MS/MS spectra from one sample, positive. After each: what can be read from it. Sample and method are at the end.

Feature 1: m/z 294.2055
high (above 33% of base peak): 221.117 [C13H17O3+ loss of C4H11N], 277.182 [C17H25O3+ loss of NH3] | mid (8-33%): 161.097 [C11H13O+], 165.055 [C9H9O3+], 203.106, 222.121, 294.207 [C17H28NO3+ precursor] | low (below 8%): 179.108 [C11H15O2+], 222.090, 237.112, 239.127, 275.260, 278.182
ID: Ion formula C17H28NO3+; adduct and structure open. Estimated probability 0.99. Eluted at 1.3 min.

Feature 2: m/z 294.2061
high (above 33% of base peak): 221.116 [C13H17O3+ loss of C4H11N] | mid (8-33%): 161.094, 203.107, 222.120, 277.179 [C17H25O3+ loss of NH3], 294.205 [C17H28NO3+ precursor] | low (below 8%): 165.053 [C9H9O3+], 179.112, 204.106, 237.108, 275.260, 278.181, 292.191
ID: Ion formula C17H28NO3+; adduct and structure open. Estimated probability 0.99. Eluted at 1.9 min.

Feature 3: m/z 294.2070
high (above 33% of base peak): 221.118 [C13H17O3+ loss of C4H11N] | mid (8-33%): 161.096 [C11H13O+], 203.108, 222.121, 277.182 [C17H25O3+ loss of NH3], 294.207 [C17H28NO3+ precursor] | low (below 8%): 107.070, 161.062, 165.056 [C9H9O3+], 179.107 [C11H15O2+], 203.082, 237.116, 239.127, 278.182, 292.155
ID: Ion formula C17H28NO3+; adduct and structure open. Estimated probability 0.99. Eluted at 1.9 min.

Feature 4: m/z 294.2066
high (above 33% of base peak): 221.117 [C13H17O3+ loss of C4H11N], 277.181 [C17H25O3+ loss of NH3] | mid (8-33%): 161.096 [C11H13O+], 165.055 [C9H9O3+], 175.112 [C12H15O+], 203.108, 222.121, 237.110, 278.186, 294.203 [C17H28NO3+ precursor] | low (below 8%): 107.073, 179.109, 275.249, 292.185
ID: Ion formula C17H28NO3+; adduct and structure open. Estimated probability 0.98. Eluted at 2.0 min.

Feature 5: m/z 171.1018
high (above 33% of base peak): 97.102 [C7H13+ loss of C2H2O3], 125.097 [C8H13O+ loss of CH2O2] | mid (8-33%): 83.087 [C6H11+ loss of C3H4O3], 107.088, 171.102 [C9H15O3+ precursor] | low (below 8%): 98.105, 126.102, 135.080 [C9H11O+ loss of 2 H2O], 143.106 [C8H15O2+ loss of CO], 153.094
ID: Ion formula C9H15O3+; adduct and structure open. Estimated probability 0.98. Eluted at 3.1 min.

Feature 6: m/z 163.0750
high (above 33% of base peak): 105.034 [C7H5O+ loss of C3H6O], 163.074 [C10H11O2+ precursor] | low (below 8%): 106.036
ID: Ion formula C10H11O2+; adduct and structure open. Possibly formed in the source. Estimated probability 1.00. Eluted at 4.1 min.

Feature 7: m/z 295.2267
high (above 33% of base peak): 277.215 [C18H29O2+ loss of H2O], 295.224 [C18H31O3+ precursor] | mid (8-33%): 151.112 [C10H15O+], 165.132, 189.113, 259.203 [C18H27O+ loss of 2 H2O], 278.223 | low (below 8%): 95.051, 97.097, 99.088, 135.118 [C10H15+], 149.131 [C11H17+], 163.111 [C11H15O+], 163.145, 167.143 [C11H19O+], 179.144 [C12H19O+], 276.189, 279.227
ID: Ion formula C18H31O3+; adduct and structure open. Estimated probability 1.00. Eluted at 4.2 min.

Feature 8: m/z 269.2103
high (above 33% of base peak): 113.096 [C7H13O+], 205.196 [C15H25+ loss of CH2O2 + H2O], 233.188 [C16H25O+ loss of 2 H2O], 251.201 [C16H27O2+ loss of H2O], 269.207 | mid (8-33%): 83.083, 93.071 [C7H9+], 95.087 [C7H11+], 109.105, 121.101 [C9H13+], 135.120, 149.095, 181.115, 215.182 [C16H23+ loss of 3 H2O], 234.190, 249.189, 252.207, 256.098
ID: Ion formula C16H29O3+; adduct and structure open. Estimated probability 0.97. Eluted at 4.4 min.

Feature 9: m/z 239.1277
high (above 33% of base peak): 163.074 [C10H11O2+ loss of C3H8O2] | mid (8-33%): 105.035 [C7H5O+], 163.047 | low (below 8%): 95.086 [C7H11+], 106.006, 117.093, 118.098, 123.037, 125.022 [C6H5O3+], 157.992, 164.079, 165.073, 205.194, 221.121, 223.161
ID: C13H19O4+; most likely C13H18O4 as [M+H]+. No structure assigned. Likely class: Benzene and substituted derivatives. Estimated probability 0.95. Eluted at 4.7 min.
Candidates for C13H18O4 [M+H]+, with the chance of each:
  1-(2-hydroxypropoxy)propan-2-yl benzoate, CC(O)COCC(C)OC(=O)c1ccccc1: 0.30
  3-(3-hydroxypropoxy)propyl benzoate, O=C(OCCCOCCCO)c1ccccc1: 0.12
  2-(2-hydroxypropoxy)propyl benzoate, CC(O)COC(C)COC(=O)c1ccccc1: 0.06
  1-(1-hydroxypropan-2-yloxy)propan-2-yl benzoate, CC(CO)OCC(C)OC(=O)c1ccccc1: 0.06
  2-(1-hydroxypropan-2-yloxy)propyl benzoate, CC(CO)OC(C)COC(=O)c1ccccc1: 0.03
  something else: 0.43

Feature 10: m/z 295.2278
high (above 33% of base peak): 277.218 [C18H29O2+ loss of H2O], 293.210, 295.228 [C18H31O3+ precursor] | mid (8-33%): 95.087 [C7H11+], 99.080 [C6H11O+], 117.065, 139.111 [C9H15O+], 151.099, 161.132 [C12H17+], 163.110 [C11H15O+], 215.172, 249.219 [C17H29O+ loss of CH2O2], 259.182, 259.209, 275.184, 278.217, 279.194 [C17H27O3+ loss of CH4], 279.232
ID: Best ion formula, uncertain: C18H31O3+. Estimated probability 0.85. Eluted at 5.1 min.

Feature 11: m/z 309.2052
high (above 33% of base peak): 291.195 [C18H27O3+ loss of H2O] | mid (8-33%): 207.138 [C13H19O2+], 273.184 [C18H25O2+ loss of 2 H2O], 292.200 | low (below 8%): 137.095, 163.113 [C11H15O+], 165.091 [C10H13O2+], 179.108 [C11H15O2+], 189.124, 245.190 [C17H25O+ loss of CH2O2 + H2O]
ID: C18H29O4+; most likely C18H28O4 as [M+H]+. No structure assigned. Estimated probability 0.80. Eluted at 5.3 min.

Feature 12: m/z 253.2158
high (above 33% of base peak): 97.104, 217.195 [C16H25+ loss of 2 H2O], 235.207 [C16H27O+ loss of H2O], 253.217 [C16H29O2+ precursor] | mid (8-33%): 81.073, 93.070 [C7H9+], 95.085 [C7H11+], 109.102 [C8H13+], 111.117 [C8H15+], 125.135, 133.104, 137.135, 151.109, 151.149 [C11H19+], 165.129 [C11H17O+ loss of C5H12O], 179.142 [C12H19O+ loss of C4H10O], 218.190, 236.204
ID: Ion formula C16H29O2+; adduct and structure open. Estimated probability 0.99. Eluted at 5.4 min.

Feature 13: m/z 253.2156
high (above 33% of base peak): 217.194 [C16H25+ loss of 2 H2O], 235.205 [C16H27O+ loss of H2O], 253.216 [C16H29O2+ precursor] | mid (8-33%): 83.087 [C6H11+], 95.087 [C7H11+], 97.101 [C7H13+], 111.116 [C8H15+], 123.121, 125.137, 133.099, 147.118, 151.114 [C10H15O+], 161.130, 169.124 [C10H17O2+ loss of C6H12], 175.144, 179.146, 193.194 [C14H25+ loss of C2H4O2], 236.199
ID: Ion formula C16H29O2+; adduct and structure open. Estimated probability 0.99. Eluted at 5.5 min.

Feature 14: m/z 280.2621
high (above 33% of base peak): 263.237 [C18H31O+ loss of NH3], 280.262 [C18H34NO+ precursor] | mid (8-33%): 95.087 [C7H11+], 109.102 [C8H13+], 245.226 [C18H29+ loss of H2O + NH3], 264.240 | low (below 8%): 97.100 [C7H13+], 114.093, 121.101 [C9H13+], 123.117 [C9H15+], 135.113, 161.131, 163.146, 165.164 [C12H21+], 175.146, 179.183, 184.170 [C11H22NO+ loss of C7H12], 246.230
ID: Ion formula C18H34NO+; adduct and structure open. Estimated probability 0.97. Eluted at 5.7 min.

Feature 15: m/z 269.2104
high (above 33% of base peak): 155.107 [C9H15O2+], 223.204 [C15H27O+ loss of CH2O2], 251.199 [C16H27O2+ loss of H2O] | mid (8-33%): 95.087 [C7H11+], 113.097 [C7H13O+], 141.128 [C9H17O+], 252.201, 269.210 [C16H29O3+ precursor] | low (below 8%): 141.092, 156.113, 224.207
ID: Ion formula C16H29O3+; adduct and structure open. Estimated probability 0.95. Eluted at 5.7 min.

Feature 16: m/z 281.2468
high (above 33% of base peak): 245.225 [C18H29+ loss of 2 H2O], 263.236 [C18H31O+ loss of H2O] | mid (8-33%): 83.088, 95.084, 97.100 [C7H13+], 109.101 [C8H13+], 111.117 [C8H15+], 123.118 [C9H15+], 125.132 [C9H17+], 163.149 [C12H19+], 165.127 [C11H17O+], 165.165 [C12H21+], 175.150, 179.142 [C12H19O+], 179.180 [C13H23+], 246.226, 264.237, 281.244 [C18H33O2+ precursor]
ID: Ion formula C18H33O2+; adduct and structure open. Likely class: Fatty Acyls. Estimated probability 1.00. Eluted at 6.2 min.

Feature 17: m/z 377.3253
high (above 33% of base peak): 195.122 [C8H19O5+], 377.324 [C21H45O5+ precursor] | mid (8-33%): 89.060, 133.086, 177.111, 196.126 | low (below 8%): 85.101 [C6H13+], 107.071 [C4H11O3+], 111.120, 117.088, 127.146, 141.161, 151.101, 178.116, 228.245, 237.083, 262.227, 271.259
ID: C21H45O5+; most likely C21H44O5 as [M+H]+. No structure assigned. Likely class: Organooxygen compounds. Estimated probability 0.94. Eluted at 6.7 min.
Candidates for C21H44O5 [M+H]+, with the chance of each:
  2-[2-[2-(2-tridecoxyethoxy)ethoxy]ethoxy]ethanol, CCCCCCCCCCCCCOCCOCCOCCOCCO: 0.38
  2-[2-[2-(2-tridecan-6-yloxyethoxy)ethoxy]ethoxy]ethanol, CCCCCCCC(CCCCC)OCCOCCOCCOCCO: 0.07
  2-[2-[2-(2-tridecan-7-yloxyethoxy)ethoxy]ethoxy]ethanol, CCCCCCC(CCCCCC)OCCOCCOCCOCCO: 0.06
  2-[2-[2-(2-tridecan-5-yloxyethoxy)ethoxy]ethoxy]ethanol, CCCCCCCCC(CCCC)OCCOCCOCCOCCO: 0.06
  1-[2-[2-[2-(2-pentoxyethoxy)ethoxy]ethoxy]ethoxy]octane, CCCCCCCCOCCOCCOCCOCCOCCCCC: 0.04
  something else: 0.39

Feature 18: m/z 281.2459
high (above 33% of base peak): 97.102 [C7H13+], 245.223, 263.235 [C18H31O+ loss of H2O], 281.246 [C18H33O2+ precursor] | mid (8-33%): 95.087 [C7H11+], 109.105, 111.117 [C8H15+], 121.103 [C9H13+], 123.116 [C9H15+], 147.115 [C11H15+], 161.135, 165.126 [C11H17O+], 179.145 [C12H19O+], 179.176, 189.161, 193.160 [C13H21O+ loss of C5H12O], 207.175 [C14H23O+ loss of C4H10O], 264.243
ID: Ion formula C18H33O2+; adduct and structure open. Likely class: Fatty Acyls. Estimated probability 1.00. Eluted at 6.7 min.

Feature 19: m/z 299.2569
high (above 33% of base peak): 245.226 [C18H29+ loss of 3 H2O], 263.235 [C18H31O+ loss of 2 H2O], 281.245 [C18H33O2+ loss of H2O], 299.255 [C18H35O3+ precursor] | mid (8-33%): 95.087 [C7H11+], 97.103 [C7H13+], 109.101 [C8H13+], 111.117 [C8H15+], 125.133 [C9H17+], 165.130, 179.138, 183.138 [C11H19O2+], 199.168 [C12H23O2+], 207.175, 246.228, 264.235 | low (below 8%): 133.103 [C10H13+], 197.154 [C12H21O2+]
ID: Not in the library, but it fragments like FA 18:2 offset by +18.0106 = +H2O. That gives C18H35O3+. The link is tentative. Eluted at 6.8 min.

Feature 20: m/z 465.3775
high (above 33% of base peak): 133.087, 283.174 [C12H27O7+], 465.377 [C25H53O7+ precursor] | mid (8-33%): 89.059, 177.113, 183.211 [C13H27+], 195.123 [C8H19O5+], 271.265 [C17H35O2+] | low (below 8%): 112.116, 178.112, 239.151 [C10H23O6+], 284.171, 285.184, 315.277, 377.315, 419.346, 463.263, 463.320
ID: C25H53O7+; most likely C25H52O7 as [M+H]+. No structure assigned. Likely class: Organooxygen compounds. Estimated probability 0.93. Eluted at 6.8 min.
Candidates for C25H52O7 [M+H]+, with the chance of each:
  CCCCCCCCCCCCCOCCOCCOCCOCCOCCOCCO: 0.21
  CC(C)CCCCCCCCCCOCCOCCOCCOCCOCCOCCO: 0.12
  something else: 0.67

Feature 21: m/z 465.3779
high (above 33% of base peak): 133.086, 177.112, 283.176 [C12H27O7+], 465.377 [C25H53O7+ precursor] | mid (8-33%): 89.061, 271.263 [C17H35O2+], 284.175, 315.285 | low (below 8%): 95.089, 97.100 [C7H13+], 183.212 [C13H27+], 221.137, 227.241, 239.134, 283.115, 295.221, 421.339, 463.338
ID: C25H53O7+; most likely C25H52O7 as [M+H]+. No structure assigned. Estimated probability 0.95. Eluted at 6.9 min.
Candidates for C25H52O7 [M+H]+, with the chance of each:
  CCCCCCCCCCCCCOCCOCCOCCOCCOCCOCCO: 0.34
  CC(C)CCCCCCCCCCOCCOCCOCCOCCOCCOCCO: 0.13
  something else: 0.53

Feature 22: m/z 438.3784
high (above 33% of base peak): 421.352 [C23H49O6+ loss of NH3] | mid (8-33%): 133.085, 195.124 [C8H19O5+], 239.152, 422.360, 436.312, 438.375 [C23H52NO6+ precursor] | low (below 8%): 89.060, 140.106, 167.142 [C11H19O+], 177.108, 221.138, 240.148, 315.270, 377.331, 422.319, 436.347, 436.383
ID: C23H52NO6+; most likely C23H48O6 as [M+NH4]+. No structure assigned. Likely class: Organooxygen compounds. Estimated probability 0.90. Eluted at 6.9 min.
Candidates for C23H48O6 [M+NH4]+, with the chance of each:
  2-[2-[2-[2-(2-tridecoxyethoxy)ethoxy]ethoxy]ethoxy]ethanol, CCCCCCCCCCCCCOCCOCCOCCOCCOCCO: 0.37
  CCCCCCCCCCC(C)COCCOCCOCCOCCOCCO (in silico): 0.03
  something else: 0.60

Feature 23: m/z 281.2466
high (above 33% of base peak): 97.101 [C7H13+], 245.228 [C18H29+ loss of 2 H2O], 263.238 [C18H31O+ loss of H2O] | mid (8-33%): 91.053 [C7H7+], 95.088, 111.116 [C8H15+], 123.117 [C9H15+], 125.133 [C9H17+], 147.117 [C11H15+], 149.134 [C11H17+], 153.161, 161.131, 163.149 [C12H19+], 165.125, 179.153, 185.153 [C11H21O2+ loss of C7H12], 265.252, 281.247 [C18H33O2+ precursor]
ID: Ion formula C18H33O2+; adduct and structure open. Likely class: Fatty Acyls. Estimated probability 1.00. Eluted at 7.4 min.

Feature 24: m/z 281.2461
high (above 33% of base peak): 95.086 [C7H11+], 97.102 [C7H13+], 111.117 [C8H15+], 211.167 [C13H23O2+ loss of C5H10], 245.221, 263.235 [C18H31O+ loss of H2O], 281.246 [C18H33O2+ precursor] | mid (8-33%): 123.116 [C9H15+], 125.134 [C9H17+], 165.126 [C11H17O+], 171.137 [C10H19O2+], 179.144 [C12H19O+], 185.155 [C11H21O2+ loss of C7H12], 189.164, 193.156, 221.223, 264.232, 265.246
ID: Ion formula C18H33O2+; adduct and structure open. Likely class: Fatty Acyls. Estimated probability 1.00. Eluted at 7.4 min.

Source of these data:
Species: Homo sapiens
Instrument: maXis
Study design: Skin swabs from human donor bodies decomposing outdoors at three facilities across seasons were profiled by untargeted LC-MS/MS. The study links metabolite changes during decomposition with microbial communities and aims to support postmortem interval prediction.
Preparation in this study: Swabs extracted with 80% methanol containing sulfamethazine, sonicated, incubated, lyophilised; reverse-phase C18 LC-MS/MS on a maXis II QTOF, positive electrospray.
Material: skin swab
Extract: 80% methanol
Treatment: decomposition of donor body outdoors
Clinical group: deceased
Method: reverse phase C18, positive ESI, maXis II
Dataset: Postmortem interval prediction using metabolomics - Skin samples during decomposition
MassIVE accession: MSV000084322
